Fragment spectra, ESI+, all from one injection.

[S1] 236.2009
55.0547, 46 C4H7+ (C11H19NO lost)
81.0700, 44 C6H9+ (C9H17NO lost)
83.0856, 95 C6H11+ (C9H15NO lost)
96.0443, 82 C5H6NO+ (C10H20 lost)
123.1167, 70 C9H15+ (C6H11NO lost)
152.1432, 26 C10H18N+ (C5H8O lost)
154.1227, 68 C9H16NO+ (C6H10 lost)
166.1227, 403 C10H16NO+ (C5H10 lost)
180.1383, 150 C11H18NO+ (C4H8 lost)
236.2009, 999 C15H26NO+ precursor
Annotation: Ion C15H26NO+, likely [M+H]+ of C15H25NO; structure open. RT = 426 s

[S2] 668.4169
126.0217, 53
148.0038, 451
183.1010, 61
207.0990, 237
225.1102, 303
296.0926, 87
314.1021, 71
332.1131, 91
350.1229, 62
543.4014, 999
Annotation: No annotation. RT = 406 s

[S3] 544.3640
95.0855, 245 C7H11+
109.1012, 200 C8H13+
149.1324, 116 C11H17+
218.1179, 111 C13H16NO2+
264.1223, 110 C14H18NO4+
266.1390, 188 C14H20NO4+
306.1694, 141 C17H24NO4+
438.3360, 166 C29H44NO2+ (C3H6O4 lost)
466.3308, 299 C30H44NO3+ (C2H6O3 lost)
484.3422, 999 C30H46NO4+ (C2H4O2 lost)
Annotation: Ion C32H50NO6+, likely [M+H]+ of C32H49NO6; structure open. RT = 413 s

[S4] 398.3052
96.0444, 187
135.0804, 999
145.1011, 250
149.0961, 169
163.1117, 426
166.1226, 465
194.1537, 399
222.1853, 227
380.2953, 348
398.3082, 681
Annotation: Not annotated. RT = 423 s

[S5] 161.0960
91.0543, 188 C7H7+ (C4H6O lost)
93.0699, 110 C7H9+ (C4H4O lost)
105.0699, 586 C8H9+ (C3H4O lost)
119.0855, 197 C9H11+ (C2H2O lost)
128.0620, 180 C10H8+•
131.0854, 104 C10H11+ (CH2O lost)
133.0648, 111 C9H9O+ (C2H4 lost)
133.1011, 447
143.0855, 539 C11H11+ (H2O lost)
161.0961, 999 C11H13O+ precursor
Annotation: The ion is C11H13O+. RT = 412 s

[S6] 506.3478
95.0856, 308 C7H11+
109.1012, 314 C8H13+
151.1483, 256 C11H19+
177.1638, 537 C13H21+
365.2840, 353 C26H37O+ (C3H11NO5 lost)
369.2787, 616 C25H37O2+ (C4H11NO4 lost)
393.2793, 413 C27H37O2+ (C2H11NO4 lost)
411.2891, 999 C27H39O3+ (C2H9NO3 lost)
429.3004, 334 C27H41O4+ (C2H7NO2 lost)
506.3497, 252 C29H48NO6+ precursor
Annotation: The ion is C29H48NO6+. RT = 410 s

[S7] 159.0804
90.9767, 48
100.0756, 32
105.0700, 29 C8H9+ (C3H2O lost)
117.0699, 260 C9H9+ (C2H2O lost)
117.9595, 36
119.0855, 30
130.0777, 35 C10H10+•
131.0855, 321 C10H11+ (CO lost)
144.0935, 58
159.0805, 999 C11H11O+ precursor
Annotation: The ion is C11H11O+. RT = 415 s

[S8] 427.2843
81.0700, 110 C6H9+
95.0855, 190 C7H11+
109.1012, 168 C8H13+
135.1171, 87 C10H15+
137.0597, 95 C8H9O2+
149.0598, 354 C9H9O2+
205.1951, 118 C15H25+
367.2622, 162 C25H35O2+ (C2H4O2 lost)
385.2737, 999 C25H37O3+ (C2H2O lost)
427.2814, 302 C27H39O4+ precursor
Annotation: The ion is C27H39O4+. RT = 409 s

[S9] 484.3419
81.0700, 434 C6H9+
83.0858, 336 C6H11+
95.0855, 999 C7H11+
109.1012, 534 C8H13+
121.1012, 209
123.1168, 400 C9H15+
137.1324, 261 C10H17+
151.1480, 314 C11H19+
177.1637, 304 C13H21+
205.1954, 272 C15H25+
Annotation: The ion is C30H46NO4+. RT = 420 s

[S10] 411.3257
81.0701, 519 C6H9+
95.0855, 942 C7H11+
109.1013, 814 C8H13+
121.1011, 363
123.1169, 400 C9H15+
163.1480, 359 C12H19+
177.1637, 477 C13H21+
189.1634, 369 C14H21+
379.3000, 999 C27H39O+ (CH4O lost)
393.2770, 656
Annotation: The ion is C28H43O2+. RT = 414 s

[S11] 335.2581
67.0546, 186 C5H7+
81.0701, 350 C6H9+
95.0856, 463 C7H11+
109.0648, 152 C7H9O+
109.1012, 206 C8H13+
165.1274, 999 C11H17O+ (C10H18O2 lost)
183.1170, 338 C14H15+ (C7H20O3 lost)
197.1326, 118
317.2481, 278 C21H33O2+ (H2O lost)
335.2568, 503 C21H35O3+ precursor
Annotation: The ion is C21H35O3+. RT = 408 s

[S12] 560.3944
95.0855, 399 C7H11+
109.1013, 365 C8H13+
163.1482, 258 C12H19+
177.1636, 392 C13H21+
186.1126, 913 C9H16NO3+
271.2425, 293 C20H31+
297.2574, 318 C22H33+
315.2675, 331 C22H35O+
500.3731, 891 C31H50NO4+ (C2H4O2 lost)
560.3941, 999 C33H54NO6+ precursor
Annotation: Tentative composition C33H54NO6+. RT = 423 s

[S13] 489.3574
81.0702, 269 C6H9+
83.0858, 196 C6H11+
95.0856, 460 C7H11+
109.1011, 304 C8H13+
155.0102, 190
177.1635, 239 C13H21+
227.1434, 183 C16H19O+
379.2999, 999 C27H39O+ (C3H10O4 lost)
385.2722, 282 C25H37O3+ (C5H12O2 lost)
411.3274, 904 C28H43O2+ (C2H6O3 lost)
Annotation: The ion is C30H49O5+. RT = 414 s

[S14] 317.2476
69.0702, 198 C5H9+
93.0699, 171 C7H9+
105.0699, 257 C8H9+
119.0855, 305 C9H11+ (C12H22O2 lost)
133.1011, 183
161.1324, 209 C12H17+ (C9H16O2 lost)
163.1117, 173 C11H15O+ (C10H18O lost)
177.1273, 236 C12H17O+ (C9H16O lost)
289.2525, 162 C20H33O+ (CO lost)
317.2475, 999 C21H33O2+ precursor
Annotation: The ion is C21H33O2+. RT = 406 s

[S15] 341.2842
81.0701, 246 C6H9+
95.0855, 374 C7H11+
109.1012, 255 C8H13+
119.0855, 139 C9H11+
123.1169, 170 C9H15+
145.1012, 254 C11H13+ (C13H24O lost)
159.1168, 196 C12H15+ (C12H22O lost)
297.2576, 207 C22H33+ (C2H4O lost)
323.2734, 441 C24H35+ (H2O lost)
341.2829, 999 C24H37O+ precursor
Annotation: The ion is C24H37O+. Likely class: Steroids and steroid derivatives. RT = 410 s

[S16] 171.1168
55.0547, 20 C4H7+ (C9H8 lost)
115.0541, 10 C9H7+ (C4H8 lost)
128.0617, 20 C10H8+•
129.0698, 176 C10H9+ (C3H6 lost)
141.0697, 8 C11H9+ (C2H6 lost)
142.0778, 12
143.0855, 159 C11H11+ (C2H4 lost)
156.0934, 64 C12H12+•
169.1011, 10
171.1168, 999 C13H15+ precursor
Annotation: The ion is C13H15+. RT = 416 s

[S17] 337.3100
55.0547, 395 C4H7+
57.0704, 408 C4H9+
67.0545, 218 C5H7+
69.0702, 940 C5H9+
81.0699, 464 C6H9+
83.0856, 999 C6H11+
95.0854, 525 C7H11+
97.1012, 983 C7H13+
109.1010, 299 C8H13+
111.1169, 429 C8H15+
Annotation: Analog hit: FA 22:1 | [M+H]+ | delta -2.0157 | -H2. That gives C22H40O2 ([M+H]+). Suggests two fewer hydrogens (one more ring or double bond). RT = 422 s

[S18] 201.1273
159.0805, 999 C11H11O+ (C3H6 lost)
183.1168, 118 C14H15+ (H2O lost)
201.1273, 315 C14H17O+ precursor
Annotation: The ion is C14H17O+. RT = 415 s

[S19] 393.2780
81.0700, 127 C6H9+
95.0855, 215 C7H11+
107.0855, 108 C8H11+
109.1011, 162 C8H13+
121.1011, 127
135.1167, 111 C10H15+
163.1481, 126 C12H19+
175.0753, 179 C11H11O2+
189.0909, 149 C12H13O2+
393.2776, 999 C27H37O2+ precursor
Annotation: The ion is C27H37O2+. RT = 416 s

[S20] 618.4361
95.0855, 104 C7H11+
109.1013, 56 C8H13+
145.1010, 42 C11H13+
146.0809, 52 C6H12NO3+
185.1326, 82 C14H17+
196.0969, 48 C10H14NO3+
482.3621, 163 C31H48NO3+ (C5H12O4 lost)
500.3724, 68 C31H50NO4+ (C5H10O3 lost)
600.4273, 44 C36H58NO6+ (H2O lost)
618.4363, 999 C36H60NO7+ precursor
Annotation: Formula C36H59NO7 ([M+H]+), rings plus double bonds: 8. No structure assigned. RT = 422 s

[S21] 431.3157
81.0700, 177 C6H9+
95.0856, 429 C7H11+
109.1013, 287 C8H13+
121.1012, 163
123.1167, 174 C9H15+
177.1636, 320 C13H21+
205.1953, 174 C15H25+
395.2950, 347 C27H39O2+ (2 H2O lost)
413.3040, 277 C27H41O3+ (H2O lost)
431.3172, 999 C27H43O4+ precursor
Annotation: Ion C27H43O4+, likely [M+H]+ of C27H42O4; structure open. RT = 404 s

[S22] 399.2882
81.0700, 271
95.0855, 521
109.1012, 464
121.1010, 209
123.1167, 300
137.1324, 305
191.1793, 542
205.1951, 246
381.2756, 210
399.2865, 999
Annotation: Unknown. RT = 425 s

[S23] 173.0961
129.0699, 47 C10H9+ (C2H4O lost)
131.0856, 999 C10H11+ (C2H2O lost)
145.1013, 105 C11H13+ (CO lost)
173.0962, 819 C12H13O+ precursor
Annotation: The ion is C12H13O+. RT = 410 s

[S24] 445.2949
81.0701, 226 C6H9+
95.0856, 428 C7H11+
109.1012, 339 C8H13+
123.1169, 232 C9H15+
135.1169, 211 C10H15+
149.0598, 999 C9H9O2+
205.1952, 368 C15H25+
367.2632, 585 C25H35O2+ (C2H6O3 lost)
385.2738, 295 C25H37O3+ (C2H4O2 lost)
445.2908, 233 C27H41O5+ precursor
Annotation: The ion is C27H41O5+. RT = 409 s

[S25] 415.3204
81.0701, 411 C6H9+
95.0856, 745 C7H11+
109.1012, 642 C8H13+
117.0699, 564 C9H9+
119.0856, 434 C9H11+
131.0855, 697 C10H11+
151.1482, 407 C11H19+
159.0805, 460 C11H11O+
337.2890, 999 C25H37+ (C2H6O3 lost)
397.3106, 463 C27H41O2+ (H2O lost)
Annotation: The ion is C27H43O3+. RT = 413 s

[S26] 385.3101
81.0700, 455 C6H9+
95.0855, 794 C7H11+
107.0854, 363 C8H11+
109.1012, 605 C8H13+
121.1013, 332
123.1167, 363 C9H15+
163.1483, 345 C12H19+
177.1637, 617 C13H21+
367.3005, 681 C26H39O+ (H2O lost)
385.3116, 999 C26H41O2+ precursor
Annotation: The ion is C26H41O2+. RT = 415 s

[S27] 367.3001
81.0700, 228 C6H9+
95.0856, 360 C7H11+
109.1013, 300 C8H13+
123.1168, 171 C9H15+
145.1011, 191 C11H13+
159.1169, 194 C12H15+
171.1168, 230 C13H15+ (C13H24O lost)
177.1637, 307 C13H21+ (C13H18O lost)
185.1324, 190 C14H17+ (C12H22O lost)
367.3006, 999 C26H39O+ precursor
Annotation: The ion is C26H39O+. RT = 405 s

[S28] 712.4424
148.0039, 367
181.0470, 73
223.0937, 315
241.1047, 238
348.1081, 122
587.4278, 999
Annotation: Not annotated. RT = 426 s

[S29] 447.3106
81.0702, 104 C6H9+
95.0856, 191 C7H11+
109.1014, 125 C8H13+
123.1169, 93 C9H15+
205.1951, 117 C15H25+
241.1232, 119 C16H17O2+
255.1377, 119
259.1330, 76 C16H19O3+ (C11H24O2 lost)
393.2787, 999 C27H37O2+ (3 H2O lost)
411.2892, 368 C27H39O3+ (2 H2O lost)
Annotation: The ion is C27H43O5+. RT = 405 s

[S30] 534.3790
56.0500, 50 C3H6N+
95.0854, 77 C7H11+
104.0707, 163 C4H10NO2+
132.0655, 415 C5H10NO3+
205.1954, 88 C15H25+
254.1383, 126 C13H20NO4+
256.1549, 81 C13H22NO4+
474.3569, 220 C29H48NO4+ (C2H4O2 lost)
516.3690, 57 C31H50NO5+ (H2O lost)
534.3796, 999 C31H52NO6+ precursor
Annotation: Tentative composition C31H52NO6+. RT = 412 s

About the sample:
Source given for the study: environmental samples
Mass spectrometer: Q Exactive
Preparation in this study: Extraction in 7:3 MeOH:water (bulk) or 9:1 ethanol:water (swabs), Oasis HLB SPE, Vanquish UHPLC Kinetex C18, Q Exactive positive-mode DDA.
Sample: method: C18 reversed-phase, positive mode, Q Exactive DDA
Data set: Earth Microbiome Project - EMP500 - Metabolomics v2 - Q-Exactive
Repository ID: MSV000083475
